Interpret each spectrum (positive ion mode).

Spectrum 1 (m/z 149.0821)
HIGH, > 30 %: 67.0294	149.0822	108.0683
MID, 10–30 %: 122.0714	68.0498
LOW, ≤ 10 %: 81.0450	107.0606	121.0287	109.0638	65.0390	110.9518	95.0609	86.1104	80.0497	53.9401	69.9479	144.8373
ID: Composition C7H9N4+; not identified further. Confidence 1.00. Elutes at 19.8 min.
Peaks: 67.0294 C3H3N2+ (loss of C4H6N2) | 68.0498 C4H6N+ (loss of C3H3N3) | 81.0450 C4H5N2+ (loss of C3H4N2) | 107.0606 C6H7N2+ (loss of CH2N2) | 108.0683 C6H8N2+• | 122.0714 C6H8N3+ (loss of HCN) | 149.0822 C7H9N4+ (precursor)

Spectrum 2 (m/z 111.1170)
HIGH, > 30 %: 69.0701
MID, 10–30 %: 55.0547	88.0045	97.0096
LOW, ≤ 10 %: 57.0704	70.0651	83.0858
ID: Composition C8H15+; not identified further. Confidence 0.99. Elutes at 19.3 min.
Peaks: 55.0547 C4H7+ (loss of C4H8) | 69.0701 C5H9+ (loss of C3H6)

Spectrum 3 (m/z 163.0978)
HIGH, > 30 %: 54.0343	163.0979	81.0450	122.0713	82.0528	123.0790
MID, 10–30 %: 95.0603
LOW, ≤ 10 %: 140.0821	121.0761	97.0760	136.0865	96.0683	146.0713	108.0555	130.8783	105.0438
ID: Composition C8H11N4+; not identified further. Confidence 1.00. Elutes at 19.9 min.
Peaks: 54.0343 C3H4N+ | 81.0450 C4H5N2+ (loss of C4H6N2) | 95.0603 C5H7N2+ (loss of C3H4N2) | 97.0760 C5H9N2+ (loss of C3H2N2) | 108.0555 C5H6N3+ (loss of C3H5N) | 121.0761 C7H9N2+ (loss of CH2N2) | 122.0713 C6H8N3+ (loss of C2H3N) | 123.0790 C6H9N3+• | 136.0865 C7H10N3+ (loss of HCN) | 146.0713 C8H8N3+ (loss of NH3) | 163.0979 C8H11N4+ (precursor)

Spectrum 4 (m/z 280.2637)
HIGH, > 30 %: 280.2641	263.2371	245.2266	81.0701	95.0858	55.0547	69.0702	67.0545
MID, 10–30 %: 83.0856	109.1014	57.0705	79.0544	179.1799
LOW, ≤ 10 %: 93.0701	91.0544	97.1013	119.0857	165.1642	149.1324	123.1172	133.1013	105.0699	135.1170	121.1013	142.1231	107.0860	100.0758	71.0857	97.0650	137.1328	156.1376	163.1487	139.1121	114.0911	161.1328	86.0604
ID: Composition C18H34NO+; not identified further. Confidence 1.00. Elutes at 19.2 min.
Peaks: 55.0547 C4H7+ | 57.0705 C4H9+ | 67.0545 C5H7+ | 69.0702 C5H9+ | 71.0857 C5H11+ | 79.0544 C6H7+ | 81.0701 C6H9+ | 83.0856 C6H11+ | 91.0544 C7H7+ | 93.0701 C7H9+ | 95.0858 C7H11+ | 97.0650 C6H9O+ | 97.1013 C7H13+ | 100.0758 C5H10NO+ | 105.0699 C8H9+ | 107.0860 C8H11+ | 109.1014 C8H13+ | 114.0911 C6H12NO+ | 119.0857 C9H11+ | 121.1013 C9H13+ | 123.1172 C9H15+ | 133.1013 C10H13+ | 135.1170 C10H15+ | 137.1328 C10H17+ | 139.1121 C9H15O+ | 142.1231 C8H16NO+ | 149.1324 C11H17+ | 156.1376 C9H18NO+ | 163.1487 C12H19+ | 165.1642 C12H21+ | 179.1799 C13H23+ | 245.2266 C18H29+ (loss of H2O + NH3) | 263.2371 C18H31O+ (loss of NH3) | 280.2641 C18H34NO+ (precursor)

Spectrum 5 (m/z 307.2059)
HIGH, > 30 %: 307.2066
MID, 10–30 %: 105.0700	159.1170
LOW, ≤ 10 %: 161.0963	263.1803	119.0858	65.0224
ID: Composition C22H27O+; not identified further. Confidence 0.98. Elutes at 19.4 min.
Peaks: 105.0700 C8H9+ | 119.0858 C9H11+ | 159.1170 C12H15+ | 161.0963 C11H13O+ | 263.1803 C20H23+ (loss of C2H4O) | 307.2066 C22H27O+ (precursor)

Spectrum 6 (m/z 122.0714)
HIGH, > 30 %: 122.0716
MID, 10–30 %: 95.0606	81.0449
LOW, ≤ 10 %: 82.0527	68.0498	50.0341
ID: Composition C6H8N3+; not identified further. Confidence 1.00. Elutes at 19.9 min.
Peaks: 68.0498 C4H6N+ (loss of C2H2N2) | 81.0449 C4H5N2+ (loss of C2H3N) | 95.0606 C5H7N2+ (loss of HCN) | 122.0716 C6H8N3+ (precursor)

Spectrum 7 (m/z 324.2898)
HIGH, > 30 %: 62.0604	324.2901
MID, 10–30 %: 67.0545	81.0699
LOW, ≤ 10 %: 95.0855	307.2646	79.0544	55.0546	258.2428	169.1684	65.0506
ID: Lipid: NAE 18:2 (C20H37NO2, [M+H]+). Double-bond position and branching are not determined. Elutes at 19.0 min.
Peaks: 55.0546 C4H7+ | 62.0604 C2H8NO+ | 67.0545 C5H7+ | 79.0544 C6H7+ | 81.0699 C6H9+ | 95.0855 C7H11+ | 258.2428 C15H32NO2+ (loss of C5H6) | 307.2646 C20H35O2+ (loss of NH3) | 324.2901 C20H38NO2+ (precursor)

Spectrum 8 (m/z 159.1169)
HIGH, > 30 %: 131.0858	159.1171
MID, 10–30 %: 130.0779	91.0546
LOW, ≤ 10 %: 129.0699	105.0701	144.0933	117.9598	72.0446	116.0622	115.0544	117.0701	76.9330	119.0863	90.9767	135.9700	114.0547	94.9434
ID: Composition C12H15+; not identified further. Confidence 0.99. Elutes at 19.0 min.
Peaks: 91.0546 C7H7+ (loss of C5H8) | 105.0701 C8H9+ (loss of C4H6) | 129.0699 C10H9+ (loss of C2H6) | 130.0779 C10H10+• | 131.0858 C10H11+ (loss of C2H4) | 159.1171 C12H15+ (precursor)

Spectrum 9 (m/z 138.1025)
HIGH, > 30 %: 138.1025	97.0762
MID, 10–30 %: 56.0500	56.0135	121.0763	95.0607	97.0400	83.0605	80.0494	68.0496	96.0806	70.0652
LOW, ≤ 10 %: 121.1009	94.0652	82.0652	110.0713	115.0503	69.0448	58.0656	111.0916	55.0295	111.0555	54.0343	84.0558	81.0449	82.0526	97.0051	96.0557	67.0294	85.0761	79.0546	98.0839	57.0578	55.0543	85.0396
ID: Composition C7H12N3+; not identified further. Confidence 1.00. Elutes at 19.7 min.
Peaks: 54.0343 C3H4N+ (loss of C4H8N2) | 55.0295 C2H3N2+ (loss of C5H9N) | 55.0543 C4H7+ (loss of C3H5N3) | 56.0500 C3H6N+ (loss of C4H6N2) | 58.0656 C3H8N+ (loss of C4H4N2) | 67.0294 C3H3N2+ (loss of C4H9N) | 68.0496 C4H6N+ (loss of C3H6N2) | 69.0448 C3H5N2+ (loss of C4H7N) | 70.0652 C4H8N+ (loss of C3H4N2) | 79.0546 C6H7+ (loss of CH5N3) | 80.0494 C5H6N+ (loss of C2H6N2) | 81.0449 C4H5N2+ (loss of C3H7N) | 82.0652 C5H8N+ (loss of C2H4N2) | 83.0605 C4H7N2+ (loss of C3H5N) | 84.0558 C3H6N3+ (loss of C4H6) | 85.0761 C4H9N2+ (loss of C3H3N) | 94.0652 C6H8N+ (loss of CH4N2) | 95.0607 C5H7N2+ (loss of C2H5N) | 96.0557 C4H6N3+ (loss of C3H6) | 96.0806 C6H10N+ (loss of CH2N2) | 97.0762 C5H9N2+ (loss of C2H3N) | 110.0713 C5H8N3+ (loss of C2H4) | 111.0916 C6H11N2+ (loss of HCN) | 121.0763 C7H9N2+ (loss of NH3) | 138.1025 C7H12N3+ (precursor)

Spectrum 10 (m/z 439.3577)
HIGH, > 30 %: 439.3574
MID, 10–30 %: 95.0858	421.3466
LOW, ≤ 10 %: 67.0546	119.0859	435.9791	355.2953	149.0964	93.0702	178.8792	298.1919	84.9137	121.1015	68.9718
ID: Ion formula probably C30H47O2+. Confidence 0.89. Elutes at 19.6 min.
Peaks: 67.0546 C5H7+ | 93.0702 C7H9+ | 95.0858 C7H11+ | 119.0859 C9H11+ | 121.1015 C9H13+ | 149.0964 C10H13O+ | 421.3466 C30H45O+ (loss of H2O) | 439.3574 C30H47O2+ (precursor)

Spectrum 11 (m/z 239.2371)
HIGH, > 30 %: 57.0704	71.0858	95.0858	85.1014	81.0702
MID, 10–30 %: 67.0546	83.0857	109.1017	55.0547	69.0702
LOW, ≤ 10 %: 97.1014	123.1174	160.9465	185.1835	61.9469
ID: Composition C16H31O+; not identified further. Likely class: Fatty Acyls. Confidence 1.00. Elutes at 20.1 min.
Peaks: 55.0547 C4H7+ | 57.0704 C4H9+ | 67.0546 C5H7+ | 69.0702 C5H9+ | 71.0858 C5H11+ | 81.0702 C6H9+ | 83.0857 C6H11+ | 85.1014 C6H13+ | 95.0858 C7H11+ | 97.1014 C7H13+ | 109.1017 C8H13+

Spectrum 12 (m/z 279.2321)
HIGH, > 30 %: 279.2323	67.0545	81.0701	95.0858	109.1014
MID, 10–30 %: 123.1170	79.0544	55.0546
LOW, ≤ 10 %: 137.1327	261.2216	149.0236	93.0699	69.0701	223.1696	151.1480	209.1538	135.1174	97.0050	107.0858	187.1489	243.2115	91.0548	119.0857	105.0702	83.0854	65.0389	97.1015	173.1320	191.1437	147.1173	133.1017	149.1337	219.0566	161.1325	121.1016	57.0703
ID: Composition C18H31O2+; not identified further. Likely class: Fatty Acyls. Confidence 1.00. Elutes at 19.3 min.
Peaks: 55.0546 C4H7+ | 67.0545 C5H7+ | 69.0701 C5H9+ | 79.0544 C6H7+ | 81.0701 C6H9+ | 93.0699 C7H9+ | 95.0858 C7H11+ | 109.1014 C8H13+ | 123.1170 C9H15+ | 135.1174 C10H15+ | 137.1327 C10H17+ | 151.1480 C11H19+ | 209.1538 C13H21O2+ (loss of C5H10) | 223.1696 C14H23O2+ (loss of C4H8) | 261.2216 C18H29O+ (loss of H2O) | 279.2323 C18H31O2+ (precursor)

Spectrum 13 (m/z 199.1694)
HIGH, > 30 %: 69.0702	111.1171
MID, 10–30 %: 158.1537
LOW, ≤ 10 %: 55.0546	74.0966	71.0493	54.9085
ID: Composition C12H23O2+; not identified further. Confidence 1.00. Elutes at 19.3 min.
Peaks: 55.0546 C4H7+ | 69.0702 C5H9+ | 71.0493 C4H7O+ | 111.1171 C8H15+ (loss of C4H8O2)
Ranked candidates for C12H24O3 [M+H-H2O]+: CC(C)C(=O)OCC(C)(C)C(O)C(C)C: 16% | none of these: 84%

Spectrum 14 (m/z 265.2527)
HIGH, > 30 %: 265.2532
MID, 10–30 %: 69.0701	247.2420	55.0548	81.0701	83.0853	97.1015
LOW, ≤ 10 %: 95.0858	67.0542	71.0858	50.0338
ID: Composition C18H33O+; not identified further. Confidence 1.00. Elutes at 20.0 min.
Peaks: 55.0548 C4H7+ | 67.0542 C5H7+ | 69.0701 C5H9+ | 71.0858 C5H11+ | 81.0701 C6H9+ | 83.0853 C6H11+ | 95.0858 C7H11+ | 97.1015 C7H13+ | 247.2420 C18H31+ (loss of H2O) | 265.2532 C18H33O+ (precursor)

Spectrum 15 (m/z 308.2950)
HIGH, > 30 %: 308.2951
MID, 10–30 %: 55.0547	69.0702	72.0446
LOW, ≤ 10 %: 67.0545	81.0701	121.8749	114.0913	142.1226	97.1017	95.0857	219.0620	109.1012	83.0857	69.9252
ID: Composition C20H38NO+; not identified further. Confidence 0.99. Elutes at 19.9 min.
Peaks: 55.0547 C4H7+ | 67.0545 C5H7+ | 69.0702 C5H9+ | 72.0446 C3H6NO+ | 81.0701 C6H9+ | 83.0857 C6H11+ | 95.0857 C7H11+ | 97.1017 C7H13+ | 109.1012 C8H13+ | 114.0913 C6H12NO+ | 142.1226 C8H16NO+ | 308.2951 C20H38NO+ (precursor)

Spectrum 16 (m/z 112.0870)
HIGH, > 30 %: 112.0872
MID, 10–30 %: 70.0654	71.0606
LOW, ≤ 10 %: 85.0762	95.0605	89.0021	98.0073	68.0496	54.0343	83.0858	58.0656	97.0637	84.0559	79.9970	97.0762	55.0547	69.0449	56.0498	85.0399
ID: Composition C5H10N3+; not identified further. Confidence 1.00. Elutes at 19.8 min.
Peaks: 54.0343 C3H4N+ (loss of C2H6N2) | 58.0656 C3H8N+ (loss of C2H2N2) | 68.0496 C4H6N+ (loss of CH4N2) | 70.0654 C4H8N+ (loss of CH2N2) | 71.0606 C3H7N2+ (loss of C2H3N) | 84.0559 C3H6N3+ (loss of C2H4) | 85.0762 C4H9N2+ (loss of HCN) | 95.0605 C5H7N2+ (loss of NH3) | 112.0872 C5H10N3+ (precursor)

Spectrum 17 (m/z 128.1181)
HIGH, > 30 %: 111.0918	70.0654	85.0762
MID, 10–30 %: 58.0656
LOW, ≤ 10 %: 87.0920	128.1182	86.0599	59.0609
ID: C6H14N3+; most likely C6H13N3 as [M+H]+. No structure assigned. Confidence 0.91. Elutes at 19.7 min.
Peaks: 58.0656 C3H8N+ (loss of C3H6N2) | 59.0609 C2H7N2+ (loss of C4H7N) | 70.0654 C4H8N+ (loss of C2H6N2) | 85.0762 C4H9N2+ (loss of C2H5N) | 87.0920 C4H11N2+ (loss of C2H3N) | 111.0918 C6H11N2+ (loss of NH3) | 128.1182 C6H14N3+ (precursor)
Ranked candidates for C6H13N3 [M+H]+: 2-(2-methyl-4,5-dihydroimidazol-1-yl)ethanamine, CC1=NCCN1CCN: 23% | (2-methyl-1,4,5,6-tetrahydropyrimidin-6-yl)methanamine, CC1=NCCC(CN)N1: 6% | 2,6-dimethyl-1,4,5,6-tetrahydropyrimidin-4-amine, CC1=NC(N)CC(C)N1: 4% | none of these: 67%

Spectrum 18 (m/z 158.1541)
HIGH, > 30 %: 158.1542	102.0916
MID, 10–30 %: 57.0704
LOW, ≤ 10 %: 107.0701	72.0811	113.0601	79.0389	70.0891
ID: C9H20NO+; most likely C9H19NO as [M+H]+. No structure assigned. Confidence 0.94. Elutes at 19.0 min.
Peaks: 57.0704 C4H9+ | 72.0811 C4H10N+ (loss of C5H10O) | 102.0916 C5H12NO+ (loss of C4H8) | 158.1542 C9H20NO+ (precursor)

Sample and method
Organism: Camellia sinensis
Mass spectrometer: Thermo Q-Exactive Focus
Factory: Guangxi Hezhou Tianzhou Tea Industry Co. Ltd
Time: 1 years storage
Material: dark tea leaves
Treatment: Hezhou rice pudding tea
Title: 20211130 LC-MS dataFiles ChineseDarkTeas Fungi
